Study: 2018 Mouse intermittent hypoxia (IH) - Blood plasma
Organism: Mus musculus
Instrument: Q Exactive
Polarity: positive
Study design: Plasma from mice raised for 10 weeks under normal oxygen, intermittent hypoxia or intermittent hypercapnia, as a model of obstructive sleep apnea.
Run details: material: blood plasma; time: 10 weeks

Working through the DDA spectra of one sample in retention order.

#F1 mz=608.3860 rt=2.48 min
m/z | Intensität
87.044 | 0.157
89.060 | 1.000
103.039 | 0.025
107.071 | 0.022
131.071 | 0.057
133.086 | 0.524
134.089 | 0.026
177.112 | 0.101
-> [M+NH4]+ of C26H54O14. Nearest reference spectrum HO-PEG13-OH, OCCOCCOCCOCCOCCOCCOCCOCCOCCOCCOCCOCCOCCO; the fit is partial, so an isomer is as likely.
Peak formulas, by exact mass: 177.112 = C8H17O4+; 133.086 = C6H13O3+; 89.060 = C4H9O2+; 87.044 = C4H7O2+

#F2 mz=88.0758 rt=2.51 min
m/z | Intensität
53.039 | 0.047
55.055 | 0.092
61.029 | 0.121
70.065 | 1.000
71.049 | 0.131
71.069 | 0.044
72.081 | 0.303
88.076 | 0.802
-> Ion C4H10NO+, likely [M+H]+ of C4H9NO; structure open.
Peak formulas, by exact mass: 88.076 = C4H10NO+ (precursor); 71.049 = C4H7O+ (NH3 lost); 70.065 = C4H8N+ (H2O lost); 53.039 = C4H5+ (H2O + NH3 lost)
Structure candidates for C4H9NO [M+H]+, most likely first: Isobutyramide, CC(C)C(N)=O, p=0.38; 3-aminobutan-2-one, CC(=O)C(C)N, p=0.05; other, p=0.57

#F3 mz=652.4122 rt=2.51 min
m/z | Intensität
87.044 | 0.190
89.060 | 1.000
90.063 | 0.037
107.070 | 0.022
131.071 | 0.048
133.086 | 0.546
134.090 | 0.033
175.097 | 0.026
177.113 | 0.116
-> C28H58O15, [M+NH4]+: HO-PEG14-OH or an isomer (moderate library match). OCCOCCOCCOCCOCCOCCOCCOCCOCCOCCOCCOCCOCCOCCO.
Peak formulas, by exact mass: 177.113 = C8H17O4+; 175.097 = C8H15O4+; 133.086 = C6H13O3+; 131.071 = C6H11O3+; 89.060 = C4H9O2+; 87.044 = C4H7O2+

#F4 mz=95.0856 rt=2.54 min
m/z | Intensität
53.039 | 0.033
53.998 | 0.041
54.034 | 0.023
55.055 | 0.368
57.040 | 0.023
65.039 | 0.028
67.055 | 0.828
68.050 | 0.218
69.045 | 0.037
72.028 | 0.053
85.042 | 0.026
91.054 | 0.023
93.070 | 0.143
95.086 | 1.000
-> Composition C7H11+; not identified further.
Peak formulas, by exact mass: 95.086 = C7H11+ (precursor); 67.055 = C5H7+ (C2H4 lost); 55.055 = C4H7+ (C3H4 lost); 53.039 = C4H5+ (C3H6 lost)

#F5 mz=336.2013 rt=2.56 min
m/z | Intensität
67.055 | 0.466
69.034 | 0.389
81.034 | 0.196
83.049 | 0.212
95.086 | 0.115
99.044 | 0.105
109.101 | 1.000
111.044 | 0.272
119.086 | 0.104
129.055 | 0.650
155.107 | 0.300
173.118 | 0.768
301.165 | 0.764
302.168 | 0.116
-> Ion C15H30NO7+, likely [M+NH4]+ of C15H26O7; structure open.
Peak formulas, by exact mass: 301.165 = C15H25O6+ (H2O + NH3 lost); 173.118 = C9H17O3+; 155.107 = C9H15O2+; 129.055 = C6H9O3+; 119.086 = C9H11+; 111.044 = C6H7O2+; 109.101 = C8H13+; 99.044 = C5H7O2+; 95.086 = C7H11+; 83.049 = C5H7O+; 81.034 = C5H5O+; 69.034 = C4H5O+; 67.055 = C5H7+

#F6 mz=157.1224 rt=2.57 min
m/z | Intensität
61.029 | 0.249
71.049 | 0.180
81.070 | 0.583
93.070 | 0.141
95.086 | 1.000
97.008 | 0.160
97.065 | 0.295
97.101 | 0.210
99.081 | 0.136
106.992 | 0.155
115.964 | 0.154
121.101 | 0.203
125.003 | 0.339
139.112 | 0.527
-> Ion C9H17O2+, likely [M+H]+ of C9H16O2; structure open.
Peak formulas, by exact mass: 139.112 = C9H15O+ (H2O lost); 121.101 = C9H13+ (2 H2O lost); 99.081 = C6H11O+ (C3H6O lost); 97.101 = C7H13+ (C2H4O2 lost); 97.065 = C6H9O+ (C3H8O lost); 95.086 = C7H11+ (C2H6O2 lost); 93.070 = C7H9+ (C2H8O2 lost); 81.070 = C6H9+ (C3H8O2 lost); 71.049 = C4H7O+ (C5H10O lost); 61.029 = C2H5O2+ (C7H12 lost)

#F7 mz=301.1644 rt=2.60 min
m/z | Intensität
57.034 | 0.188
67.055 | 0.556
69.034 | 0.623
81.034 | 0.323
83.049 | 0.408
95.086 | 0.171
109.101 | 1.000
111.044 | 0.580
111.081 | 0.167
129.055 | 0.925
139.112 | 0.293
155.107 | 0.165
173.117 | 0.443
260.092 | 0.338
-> Composition C15H25O6+; not identified further.
Peak formulas, by exact mass: 173.117 = C9H17O3+; 155.107 = C9H15O2+; 139.112 = C9H15O+; 129.055 = C6H9O3+; 111.081 = C7H11O+; 111.044 = C6H7O2+; 109.101 = C8H13+; 95.086 = C7H11+; 83.049 = C5H7O+; 81.034 = C5H5O+; 69.034 = C4H5O+; 67.055 = C5H7+; 57.034 = C3H5O+

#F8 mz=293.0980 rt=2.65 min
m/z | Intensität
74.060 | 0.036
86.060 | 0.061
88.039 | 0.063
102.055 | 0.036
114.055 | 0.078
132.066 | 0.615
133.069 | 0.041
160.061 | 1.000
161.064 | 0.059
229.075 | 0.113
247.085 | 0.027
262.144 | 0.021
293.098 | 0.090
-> Level 2: EDTA | C10H16N2O8 | [M+H]+ | O=C(O)CN(CCN(CC(=O)O)CC(=O)O)CC(=O)O. Class: Organic acids and derivatives > Carboxylic acids and derivatives.
Peak formulas, by exact mass: 293.098 = C10H17N2O8+ (precursor); 160.061 = C6H10NO4+; 132.066 = C5H10NO3+; 114.055 = C5H8NO2+; 102.055 = C4H8NO2+; 88.039 = C3H6NO2+; 86.060 = C4H8NO+; 74.060 = C3H8NO+

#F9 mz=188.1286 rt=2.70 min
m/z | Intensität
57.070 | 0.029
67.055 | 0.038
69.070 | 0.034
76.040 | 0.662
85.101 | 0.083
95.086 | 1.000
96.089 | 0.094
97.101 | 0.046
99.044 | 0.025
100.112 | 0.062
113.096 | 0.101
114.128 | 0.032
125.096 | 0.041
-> Ion C9H18NO3+, likely [M+H]+ of C9H17NO3; structure open. Likely class: Carboxylic acids and derivatives.
Peak formulas, by exact mass: 125.096 = C8H13O+ (CH5NO2 lost); 113.096 = C7H13O+ (C2H5NO2 lost); 100.112 = C6H14N+ (C3H4O3 lost); 97.101 = C7H13+ (C2H5NO3 lost); 95.086 = C7H11+ (C2H7NO3 lost); 85.101 = C6H13+; 76.040 = C2H6NO2+
Structure candidates for C9H17NO3 [M+H]+, most likely first: N-Heptanoylglycine, CCCCCCC(=O)NCC(=O)O, p=0.47; 4-methylhexanoylglycine, CCC(C)CCC(=O)NCC(=O)O, p=0.14; CC(C)CCCC(=O)NCC(=O)O (in silico), p=0.04; other, p=0.35

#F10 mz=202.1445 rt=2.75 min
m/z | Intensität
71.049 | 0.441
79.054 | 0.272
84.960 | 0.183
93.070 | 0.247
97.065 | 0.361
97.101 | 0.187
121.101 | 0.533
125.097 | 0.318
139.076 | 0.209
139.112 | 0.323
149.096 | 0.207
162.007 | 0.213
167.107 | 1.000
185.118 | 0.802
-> Ion C10H20NO3+, likely [M+NH4]+ of C10H16O3; structure open.
Peak formulas, by exact mass: 185.118 = C10H17O3+ (NH3 lost); 167.107 = C10H15O2+ (H2O + NH3 lost); 149.096 = C10H13O+ (2 H2O + NH3 lost); 139.112 = C9H15O+ (CH5NO2 lost); 139.076 = C8H11O2+ (C2H9NO lost); 125.097 = C8H13O+ (C2H7NO2 lost); 121.101 = C9H13+ (CH7NO3 lost); 97.101 = C7H13+; 97.065 = C6H9O+; 93.070 = C7H9+; 79.054 = C6H7+; 71.049 = C4H7O+

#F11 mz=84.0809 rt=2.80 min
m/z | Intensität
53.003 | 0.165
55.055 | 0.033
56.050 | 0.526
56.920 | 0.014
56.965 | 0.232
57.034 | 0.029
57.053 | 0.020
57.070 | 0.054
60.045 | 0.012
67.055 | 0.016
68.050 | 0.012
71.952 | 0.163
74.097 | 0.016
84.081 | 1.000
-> Composition C5H10N+; not identified further.
Peak formulas, by exact mass: 84.081 = C5H10N+ (precursor); 57.070 = C4H9+ (HCN lost); 56.050 = C3H6N+ (C2H4 lost); 55.055 = C4H7+ (CH3N lost)
Structure candidates for C5H11NO [M+H-H2O]+, most likely first: N-Butylformamide, CCCCNC=O, p=0.09; Pentanamide, CCCCC(N)=O, p=0.05; N-Isobutylformamide, CC(C)CNC=O, p=0.03; Diethylformamide, CCN(C=O)CC, p=0.03; other, p=0.80

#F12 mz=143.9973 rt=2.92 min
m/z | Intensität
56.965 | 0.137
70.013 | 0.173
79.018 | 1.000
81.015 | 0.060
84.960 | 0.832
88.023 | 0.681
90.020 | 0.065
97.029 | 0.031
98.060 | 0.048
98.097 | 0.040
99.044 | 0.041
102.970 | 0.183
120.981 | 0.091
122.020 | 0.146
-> Not annotated.

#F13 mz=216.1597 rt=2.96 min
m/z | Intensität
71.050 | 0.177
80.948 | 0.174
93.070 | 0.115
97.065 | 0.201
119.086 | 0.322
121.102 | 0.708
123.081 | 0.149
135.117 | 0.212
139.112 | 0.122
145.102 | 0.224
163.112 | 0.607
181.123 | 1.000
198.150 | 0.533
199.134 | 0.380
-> Composition C11H22NO3+; not identified further.
Peak formulas, by exact mass: 199.134 = C11H19O3+ (NH3 lost); 198.150 = C11H20NO2+ (H2O lost); 181.123 = C11H17O2+ (H2O + NH3 lost); 163.112 = C11H15O+ (2 H2O + NH3 lost); 145.102 = C11H13+ (H9NO3 lost); 139.112 = C9H15O+ (C2H7NO2 lost); 135.117 = C10H15+ (CH7NO3 lost); 123.081 = C8H11O+ (C3H11NO2 lost); 121.102 = C9H13+ (C2H9NO3 lost); 119.086 = C9H11+ (C2H11NO3 lost); 97.065 = C6H9O+; 93.070 = C7H9+; 71.050 = C4H7O+

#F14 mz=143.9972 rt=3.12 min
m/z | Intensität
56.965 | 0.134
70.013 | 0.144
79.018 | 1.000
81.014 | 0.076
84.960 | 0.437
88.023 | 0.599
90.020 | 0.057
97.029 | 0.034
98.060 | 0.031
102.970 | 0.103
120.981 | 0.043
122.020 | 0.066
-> No confident match or formula.

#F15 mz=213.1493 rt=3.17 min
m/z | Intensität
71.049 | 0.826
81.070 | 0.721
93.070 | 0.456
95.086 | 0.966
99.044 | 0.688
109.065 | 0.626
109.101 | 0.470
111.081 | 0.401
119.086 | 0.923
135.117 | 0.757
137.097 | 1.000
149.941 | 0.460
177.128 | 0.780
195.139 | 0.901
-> Composition C12H21O3+; not identified further.
Peak formulas, by exact mass: 195.139 = C12H19O2+ (H2O lost); 177.128 = C12H17O+ (2 H2O lost); 137.097 = C9H13O+ (C3H8O2 lost); 135.117 = C10H15+ (C2H6O3 lost); 119.086 = C9H11+ (C3H10O3 lost); 111.081 = C7H11O+; 109.101 = C8H13+; 109.065 = C7H9O+; 99.044 = C5H7O2+; 95.086 = C7H11+; 93.070 = C7H9+; 81.070 = C6H9+; 71.049 = C4H7O+

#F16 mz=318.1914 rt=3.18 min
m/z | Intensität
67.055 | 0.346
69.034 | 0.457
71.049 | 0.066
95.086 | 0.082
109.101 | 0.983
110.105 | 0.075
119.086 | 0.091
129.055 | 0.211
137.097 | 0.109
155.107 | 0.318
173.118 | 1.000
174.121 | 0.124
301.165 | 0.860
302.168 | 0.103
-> Composition C15H28NO6+; not identified further.
Peak formulas, by exact mass: 301.165 = C15H25O6+ (NH3 lost); 173.118 = C9H17O3+; 155.107 = C9H15O2+; 137.097 = C9H13O+; 129.055 = C6H9O3+; 119.086 = C9H11+; 109.101 = C8H13+; 95.086 = C7H11+; 71.049 = C4H7O+; 69.034 = C4H5O+; 67.055 = C5H7+

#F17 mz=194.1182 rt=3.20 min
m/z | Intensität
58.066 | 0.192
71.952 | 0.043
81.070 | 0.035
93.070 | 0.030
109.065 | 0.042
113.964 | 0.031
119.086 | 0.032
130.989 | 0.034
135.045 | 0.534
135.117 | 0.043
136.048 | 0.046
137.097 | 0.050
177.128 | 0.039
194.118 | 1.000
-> Composition C11H16NO2+; not identified further.
Peak formulas, by exact mass: 194.118 = C11H16NO2+ (precursor); 137.097 = C9H13O+ (C2H3NO lost); 135.117 = C10H15+ (CHNO2 lost); 135.045 = C8H7O2+ (C3H9N lost); 119.086 = C9H11+ (C2H5NO2 lost); 109.065 = C7H9O+ (C4H7NO lost); 93.070 = C7H9+; 81.070 = C6H9+; 58.066 = C3H8N+
Structure candidates for C11H16NO2 [M]+, most likely first: (4-carboxyphenyl)methyl-trimethylazanium, C[N+](C)(C)Cc1ccc(C(=O)O)cc1, p=0.30; other, p=0.70

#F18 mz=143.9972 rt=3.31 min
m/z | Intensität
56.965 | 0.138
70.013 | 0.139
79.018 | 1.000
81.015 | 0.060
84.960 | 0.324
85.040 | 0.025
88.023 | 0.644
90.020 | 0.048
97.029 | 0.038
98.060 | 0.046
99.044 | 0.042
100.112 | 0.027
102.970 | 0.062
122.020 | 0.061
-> Unassigned.

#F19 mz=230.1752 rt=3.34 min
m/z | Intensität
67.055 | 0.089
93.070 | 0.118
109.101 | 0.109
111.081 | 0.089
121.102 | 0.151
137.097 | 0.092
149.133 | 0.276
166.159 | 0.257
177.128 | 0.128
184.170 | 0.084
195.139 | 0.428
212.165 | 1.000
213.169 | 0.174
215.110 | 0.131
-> Ion C12H24NO3+, likely [M+H]+ of C12H23NO3; structure open. Likely class: Fatty Acyls.
Peak formulas, by exact mass: 212.165 = C12H22NO2+ (H2O lost); 195.139 = C12H19O2+ (H2O + NH3 lost); 184.170 = C11H22NO+ (CH2O2 lost); 177.128 = C12H17O+ (2 H2O + NH3 lost); 166.159 = C11H20N+ (CH2O2 + H2O lost); 149.133 = C11H17+ (CH7NO3 lost); 137.097 = C9H13O+ (C3H11NO2 lost); 121.102 = C9H13+; 111.081 = C7H11O+; 109.101 = C8H13+; 93.070 = C7H9+; 67.055 = C5H7+
Structure candidates for C12H23NO3 [M+H]+, most likely first: 12-amino-12-oxododecanoic acid, NC(=O)CCCCCCCCCCC(=O)O (in silico), p=0.21; other, p=0.79

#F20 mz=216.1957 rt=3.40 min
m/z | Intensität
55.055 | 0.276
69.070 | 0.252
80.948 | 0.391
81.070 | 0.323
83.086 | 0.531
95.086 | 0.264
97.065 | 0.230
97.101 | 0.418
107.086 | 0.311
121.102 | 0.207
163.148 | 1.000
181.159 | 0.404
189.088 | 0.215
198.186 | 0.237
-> Composition C12H26NO2+; not identified further.
Peak formulas, by exact mass: 198.186 = C12H24NO+ (H2O lost); 181.159 = C12H21O+ (H2O + NH3 lost); 163.148 = C12H19+ (2 H2O + NH3 lost); 121.102 = C9H13+ (C3H13NO2 lost); 107.086 = C8H11+; 97.101 = C7H13+; 97.065 = C6H9O+; 95.086 = C7H11+; 83.086 = C6H11+; 81.070 = C6H9+; 69.070 = C5H9+; 55.055 = C4H7+

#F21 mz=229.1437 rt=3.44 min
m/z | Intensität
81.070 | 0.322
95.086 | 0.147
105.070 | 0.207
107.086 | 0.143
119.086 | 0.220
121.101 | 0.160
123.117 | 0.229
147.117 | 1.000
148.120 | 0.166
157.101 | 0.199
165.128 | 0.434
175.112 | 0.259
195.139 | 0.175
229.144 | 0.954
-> Level 3: C12H20O4 | [M+H]+ | FA 12:2;O2 or isomer. Class: fatty acid.
Peak formulas, by exact mass: 229.144 = C12H21O4+ (precursor); 175.112 = C12H15O+ (3 H2O lost); 165.128 = C11H17O+ (CH2O2 + H2O lost); 157.101 = C12H13+ (H8O4 lost); 147.117 = C11H15+ (CH6O4 lost); 123.117 = C9H15+; 121.101 = C9H13+; 119.086 = C9H11+; 107.086 = C8H11+; 105.070 = C8H9+; 95.086 = C7H11+; 81.070 = C6H9+

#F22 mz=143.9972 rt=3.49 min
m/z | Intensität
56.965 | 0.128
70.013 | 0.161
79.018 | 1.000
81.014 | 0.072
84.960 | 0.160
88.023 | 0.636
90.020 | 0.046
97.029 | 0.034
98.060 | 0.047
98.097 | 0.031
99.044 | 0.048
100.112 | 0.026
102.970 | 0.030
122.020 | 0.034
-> Unassigned.

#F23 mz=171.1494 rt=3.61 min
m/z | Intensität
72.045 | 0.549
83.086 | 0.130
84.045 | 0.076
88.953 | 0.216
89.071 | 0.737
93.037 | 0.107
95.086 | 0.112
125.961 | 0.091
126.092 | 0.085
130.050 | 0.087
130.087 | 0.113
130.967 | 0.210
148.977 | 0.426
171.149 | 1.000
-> Composition C9H19N2O+; not identified further.
Peak formulas, by exact mass: 171.149 = C9H19N2O+ (precursor); 126.092 = C7H12NO+ (C2H7N lost); 95.086 = C7H11+ (C2H8N2O lost); 89.071 = C3H9N2O+ (C6H10 lost); 84.045 = C4H6NO+ (C5H13N lost); 83.086 = C6H11+ (C3H8N2O lost); 72.045 = C3H6NO+ (C6H13N lost)
Structure candidates for C9H18N2O [M+H]+, most likely first: 3-Cyclohexyl-1,1-dimethylurea, CN(C)C(=O)NC1CCCCC1, p=0.37; other, p=0.63

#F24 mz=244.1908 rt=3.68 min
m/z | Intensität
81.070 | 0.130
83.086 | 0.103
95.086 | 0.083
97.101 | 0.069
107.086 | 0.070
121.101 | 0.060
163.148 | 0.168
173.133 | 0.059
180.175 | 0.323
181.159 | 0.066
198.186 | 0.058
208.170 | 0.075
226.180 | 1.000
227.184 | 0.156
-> Ion C13H26NO3+, likely [M+H]+ of C13H25NO3; structure open. Likely class: Fatty Acyls.
Peak formulas, by exact mass: 226.180 = C13H24NO2+ (H2O lost); 208.170 = C13H22NO+ (2 H2O lost); 198.186 = C12H24NO+ (CH2O2 lost); 181.159 = C12H21O+ (CH5NO2 lost); 180.175 = C12H22N+ (CH2O2 + H2O lost); 173.133 = C13H17+ (H9NO3 lost); 163.148 = C12H19+ (CH7NO3 lost); 121.101 = C9H13+; 107.086 = C8H11+; 97.101 = C7H13+; 95.086 = C7H11+; 83.086 = C6H11+; 81.070 = C6H9+
Structure candidates for C13H25NO3 [M+H]+, most likely first: 13-amino-13-oxotridecanoic acid, NC(=O)CCCCCCCCCCCC(=O)O (in silico), p=0.21; other, p=0.79

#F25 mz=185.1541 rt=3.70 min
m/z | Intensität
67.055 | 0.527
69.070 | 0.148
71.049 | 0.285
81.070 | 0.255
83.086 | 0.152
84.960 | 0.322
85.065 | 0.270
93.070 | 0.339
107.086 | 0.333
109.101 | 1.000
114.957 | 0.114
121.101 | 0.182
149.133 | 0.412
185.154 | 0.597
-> Ion C11H21O2+, likely [M+H]+ of C11H20O2; structure open.
Peak formulas, by exact mass: 185.154 = C11H21O2+ (precursor); 149.133 = C11H17+ (2 H2O lost); 121.101 = C9H13+ (C2H8O2 lost); 109.101 = C8H13+ (C3H8O2 lost); 107.086 = C8H11+ (C3H10O2 lost); 93.070 = C7H9+ (C4H12O2 lost); 85.065 = C5H9O+; 83.086 = C6H11+; 81.070 = C6H9+; 71.049 = C4H7O+; 69.070 = C5H9+; 67.055 = C5H7+

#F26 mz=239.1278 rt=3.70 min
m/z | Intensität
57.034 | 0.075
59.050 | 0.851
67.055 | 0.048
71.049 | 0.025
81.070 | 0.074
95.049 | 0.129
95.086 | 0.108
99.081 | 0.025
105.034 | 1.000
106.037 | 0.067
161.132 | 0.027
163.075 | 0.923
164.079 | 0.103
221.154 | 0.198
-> Ion C13H19O4+, likely [M+H]+ of C13H18O4; structure open. Likely class: Benzene and substituted derivatives.
Peak formulas, by exact mass: 163.075 = C10H11O2+ (C3H8O2 lost); 105.034 = C7H5O+; 95.086 = C7H11+; 95.049 = C6H7O+; 81.070 = C6H9+; 67.055 = C5H7+; 59.050 = C3H7O+; 57.034 = C3H5O+

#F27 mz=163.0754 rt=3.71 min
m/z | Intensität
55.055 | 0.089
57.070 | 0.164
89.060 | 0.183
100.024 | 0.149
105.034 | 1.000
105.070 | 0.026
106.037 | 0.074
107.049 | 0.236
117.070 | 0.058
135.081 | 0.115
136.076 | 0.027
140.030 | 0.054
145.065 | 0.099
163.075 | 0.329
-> Composition C10H11O2+; not identified further.
Peak formulas, by exact mass: 163.075 = C10H11O2+ (precursor); 145.065 = C10H9O+ (H2O lost); 135.081 = C9H11O+ (CO lost); 117.070 = C9H9+ (CH2O2 lost); 107.049 = C7H7O+ (C3H4O lost); 105.034 = C7H5O+ (C3H6O lost); 55.055 = C4H7+

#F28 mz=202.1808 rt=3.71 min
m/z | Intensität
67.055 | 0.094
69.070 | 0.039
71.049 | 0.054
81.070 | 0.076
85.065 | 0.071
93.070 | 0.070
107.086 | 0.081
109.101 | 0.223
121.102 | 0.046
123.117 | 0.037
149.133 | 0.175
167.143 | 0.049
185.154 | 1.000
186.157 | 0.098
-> Composition C11H24NO2+; not identified further.
Peak formulas, by exact mass: 185.154 = C11H21O2+ (NH3 lost); 167.143 = C11H19O+ (H2O + NH3 lost); 149.133 = C11H17+ (2 H2O + NH3 lost); 121.102 = C9H13+ (C2H11NO2 lost); 109.101 = C8H13+ (C3H11NO2 lost); 107.086 = C8H11+ (C3H13NO2 lost); 93.070 = C7H9+; 85.065 = C5H9O+; 81.070 = C6H9+; 71.049 = C4H7O+; 67.055 = C5H7+

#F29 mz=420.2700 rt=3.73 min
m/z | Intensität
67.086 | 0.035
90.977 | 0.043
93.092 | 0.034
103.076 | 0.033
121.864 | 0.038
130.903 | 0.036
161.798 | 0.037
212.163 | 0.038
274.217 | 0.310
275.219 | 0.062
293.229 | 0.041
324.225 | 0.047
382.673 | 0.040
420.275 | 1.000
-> No confident match or formula.

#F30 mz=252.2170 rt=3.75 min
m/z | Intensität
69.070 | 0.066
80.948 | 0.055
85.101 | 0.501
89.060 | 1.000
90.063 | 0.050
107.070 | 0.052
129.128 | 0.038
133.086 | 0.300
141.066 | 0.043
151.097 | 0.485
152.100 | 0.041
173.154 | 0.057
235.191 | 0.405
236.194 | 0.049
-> Ion C12H30NO4+, likely [M+NH4]+ of C12H26O4; structure open. Likely class: Organooxygen compounds.
Peak formulas, by exact mass: 235.191 = C12H27O4+ (NH3 lost); 173.154 = C10H21O2+ (C2H9NO2 lost); 151.097 = C6H15O4+; 133.086 = C6H13O3+; 107.070 = C4H11O3+; 89.060 = C4H9O2+; 85.101 = C6H13+; 69.070 = C5H9+
Structure candidates for C12H26O4 [M+NH4]+, most likely first: 2-[2-(2-hexoxyethoxy)ethoxy]ethanol, CCCCCCOCCOCCOCCO, p=0.43; 2-[2-[2-(4-methylpentoxy)ethoxy]ethoxy]ethanol, CC(C)CCCOCCOCCOCCO, p=0.16; other, p=0.41

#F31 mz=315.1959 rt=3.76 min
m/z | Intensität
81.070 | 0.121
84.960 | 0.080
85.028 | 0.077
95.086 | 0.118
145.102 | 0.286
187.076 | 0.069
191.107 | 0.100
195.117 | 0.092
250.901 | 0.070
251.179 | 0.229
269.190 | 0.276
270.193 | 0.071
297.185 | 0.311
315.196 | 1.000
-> Composition C20H27O3+; not identified further.
Peak formulas, by exact mass: 315.196 = C20H27O3+ (precursor); 297.185 = C20H25O2+ (H2O lost); 269.190 = C19H25O+ (CH2O2 lost); 251.179 = C19H23+ (CH2O2 + H2O lost); 195.117 = C15H15+; 191.107 = C12H15O2+; 187.076 = C12H11O2+; 145.102 = C11H13+; 95.086 = C7H11+; 85.028 = C4H5O2+; 81.070 = C6H9+

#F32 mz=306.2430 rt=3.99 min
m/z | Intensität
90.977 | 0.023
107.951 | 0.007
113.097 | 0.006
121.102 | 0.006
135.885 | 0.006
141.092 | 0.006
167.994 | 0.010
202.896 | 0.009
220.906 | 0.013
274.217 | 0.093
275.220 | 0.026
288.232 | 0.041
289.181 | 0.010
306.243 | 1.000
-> Composition C19H32NO2+; not identified further.
Peak formulas, by exact mass: 306.243 = C19H32NO2+ (precursor); 288.232 = C19H30NO+ (H2O lost); 274.217 = C18H28NO+ (CH4O lost); 141.092 = C8H13O2+; 121.102 = C9H13+; 113.097 = C7H13O+

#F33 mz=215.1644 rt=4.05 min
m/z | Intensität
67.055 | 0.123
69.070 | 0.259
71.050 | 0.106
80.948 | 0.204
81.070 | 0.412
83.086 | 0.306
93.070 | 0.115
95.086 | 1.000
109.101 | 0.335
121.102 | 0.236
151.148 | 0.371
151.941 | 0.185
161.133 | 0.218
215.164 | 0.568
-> Level 3: related to the [M+H-H2O]+ ion of Dodecanedioic acid, O=C(O)CCCCCCCCCCC(=O)O, with +H2 (+2.0157 Da). That gives C12H23O3+. The formula is firmer than the structure.
Peak formulas, by exact mass: 215.164 = C12H23O3+ (precursor); 161.133 = C12H17+ (3 H2O lost); 151.148 = C11H19+ (CH2O2 + H2O lost); 121.102 = C9H13+ (C3H10O3 lost); 109.101 = C8H13+; 95.086 = C7H11+; 93.070 = C7H9+; 83.086 = C6H11+; 81.070 = C6H9+; 71.050 = C4H7O+; 69.070 = C5H9+; 67.055 = C5H7+
